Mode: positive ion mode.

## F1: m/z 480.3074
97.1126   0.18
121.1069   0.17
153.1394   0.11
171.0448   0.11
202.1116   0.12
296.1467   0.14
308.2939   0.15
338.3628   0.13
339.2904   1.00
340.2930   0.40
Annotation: LPE 18:1, C23H46NO7P, [M+H]+; lysophosphatidylethanolamine by its class-specific fragments. Retention 6.8 min.
Fragment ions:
339.2904 C21H39O3+ (loss of C2H8NO4P)
308.2939 C20H38NO+ (loss of C3H9O6P)
171.0448 C11H7O2+

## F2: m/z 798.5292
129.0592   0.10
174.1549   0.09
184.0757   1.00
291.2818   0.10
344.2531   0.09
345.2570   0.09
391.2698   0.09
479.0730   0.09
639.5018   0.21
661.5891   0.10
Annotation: The ion is C43H77NO10P+. Likely class: Glycerophospholipids. (p = 0.91). Retention 9.5 min.
Fragment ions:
391.2698 C20H39O7+

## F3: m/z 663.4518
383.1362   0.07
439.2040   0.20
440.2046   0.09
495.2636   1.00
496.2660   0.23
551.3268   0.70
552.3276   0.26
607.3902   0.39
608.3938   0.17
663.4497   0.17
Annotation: Neutral formula C42H63O4P ([M+H]+); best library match Tris(2,4-di-tert-butylphenyl)phosphate, SMILES CC(C)(C)c1ccc(OP(=O)(Oc2ccc(C(C)(C)C)cc2C(C)(C)C)Oc2ccc(C(C)(C)C)cc2C(C)(C)C)c(C(C)(C)C)c1. Belongs to Organic phosphoric acids and derivatives. Retention 10.2 min.
Fragment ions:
663.4497 precursor
607.3902 C38H56O4P+ (loss of C4H8)
551.3268 C34H48O4P+ (loss of C8H16)
495.2636 C30H40O4P+ (loss of C12H24)
439.2040 C26H32O4P+

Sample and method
Source: Mus musculus
Instrument: maXis
Run details: method: extraction ethanol-water (9:1); C18 positive ESI; genotype: germ free; health: healthy; sex: female; extract: ethanol-water (9:1)
Title: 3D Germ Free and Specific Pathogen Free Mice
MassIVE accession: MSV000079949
